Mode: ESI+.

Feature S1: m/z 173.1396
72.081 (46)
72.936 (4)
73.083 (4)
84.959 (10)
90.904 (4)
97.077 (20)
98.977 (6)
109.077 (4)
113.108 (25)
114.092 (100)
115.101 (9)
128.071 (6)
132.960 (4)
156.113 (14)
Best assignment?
Ion C7H17N4O+, likely [M+H]+ of C7H16N4O; structure open. Estimated probability 0.96. Retention 0.3 min.
Assigned peaks: m/z 72.081 C4H10N+; m/z 97.077 C5H9N2+ (loss of C2H8N2O); m/z 113.108 C6H13N2+ (loss of CH4N2O); m/z 114.092 C6H12NO+ (loss of CH5N3); m/z 156.113 C7H14N3O+ (loss of NH3)
Chance of each structure for C7H16N4O [M+H]+: Acetylagmatine, CC(=O)NCCCCNC(=N)N (0.28); none of these (0.72)

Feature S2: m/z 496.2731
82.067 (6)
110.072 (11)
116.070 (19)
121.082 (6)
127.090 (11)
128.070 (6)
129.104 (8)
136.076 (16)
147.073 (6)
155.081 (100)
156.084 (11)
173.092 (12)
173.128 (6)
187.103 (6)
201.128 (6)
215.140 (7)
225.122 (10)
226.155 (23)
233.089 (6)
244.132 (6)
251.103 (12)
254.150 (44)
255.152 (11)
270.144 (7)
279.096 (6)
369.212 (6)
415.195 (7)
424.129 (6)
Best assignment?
Formula only (level 4): C24H35F2N5O4, [M+H]+. Retention 2.4 min.
Assigned peaks: m/z 116.070 C5H10NO2+; m/z 121.082 C6H11F2+; m/z 128.070 C6H10NO2+; m/z 147.073 C6H9F2N2+; m/z 155.081 C7H11N2O2+; m/z 173.092 C7H13N2O3+; m/z 173.128 C8H17N2O2+; m/z 187.103 C9H13F2N2+; m/z 215.140 C10H19N2O3+; m/z 225.122 C9H15N5O2+•; m/z 226.155 C11H20N3O2+; m/z 233.089 C13H11F2N2+; m/z 251.103 C12H15N2O4+; m/z 254.150 C12H20N3O3+; m/z 270.144 C12H20N3O4+

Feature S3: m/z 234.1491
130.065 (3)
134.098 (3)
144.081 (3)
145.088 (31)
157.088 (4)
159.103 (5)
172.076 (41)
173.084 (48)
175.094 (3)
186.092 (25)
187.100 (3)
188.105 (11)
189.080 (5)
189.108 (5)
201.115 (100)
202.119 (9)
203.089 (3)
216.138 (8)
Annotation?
Composition C14H20NO2+; not identified further. Estimated probability 1.00. Retention 3.6 min.
Assigned peaks: m/z 145.088 C10H11N+•; m/z 172.076 C11H10NO+ (loss of C3H10O); m/z 173.084 C11H11NO+•; m/z 186.092 C12H12NO+ (loss of C2H8O); m/z 201.115 C13H15NO+•; m/z 216.138 C14H18NO+ (loss of H2O)

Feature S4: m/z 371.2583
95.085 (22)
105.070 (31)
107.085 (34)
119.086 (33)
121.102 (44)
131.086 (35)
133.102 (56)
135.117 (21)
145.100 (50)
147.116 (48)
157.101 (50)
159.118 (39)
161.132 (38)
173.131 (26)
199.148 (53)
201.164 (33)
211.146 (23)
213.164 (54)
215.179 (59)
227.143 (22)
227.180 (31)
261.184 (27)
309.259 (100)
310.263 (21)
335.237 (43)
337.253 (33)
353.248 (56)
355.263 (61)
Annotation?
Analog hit: 12-Ketolithocholic acid | CC(CCC(=O)O)C1CCC2C3CCC4CC(O)CCC4(C)C3CC(=O)C12C | [M+H-2H2O]+ | delta +15.9949 | +O. 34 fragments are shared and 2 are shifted. Ion formula C24H35O3+. Reads as an extra oxygen (hydroxylated or oxidized form). The formula is firmer than the structure. Retention 5.0 min.
Assigned peaks: m/z 95.085 C7H11+; m/z 105.070 C8H9+; m/z 107.085 C8H11+; m/z 119.086 C9H11+; m/z 121.102 C9H13+; m/z 131.086 C10H11+; m/z 133.102 C10H13+; m/z 135.117 C10H15+; m/z 147.116 C11H15+; m/z 157.101 C12H13+; m/z 159.118 C12H15+; m/z 161.132 C12H17+; m/z 199.148 C15H19+; m/z 201.164 C15H21+; m/z 213.164 C16H21+; m/z 215.179 C16H23+; m/z 227.143 C16H19O+; m/z 227.180 C17H23+; m/z 309.259 C23H33+ (loss of CH2O3); m/z 335.237 C24H31O+ (loss of 2 H2O); m/z 353.248 C24H33O2+ (loss of H2O)

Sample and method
Organism: Acinonyx jubatus
Instrument: maXis
Study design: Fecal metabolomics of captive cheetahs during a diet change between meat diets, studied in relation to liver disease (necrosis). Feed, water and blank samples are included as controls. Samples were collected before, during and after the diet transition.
Sample metadata: treatment: original diet (Special Beef); material: feces; health: healthy; method: C18 positive ESI maXis
Data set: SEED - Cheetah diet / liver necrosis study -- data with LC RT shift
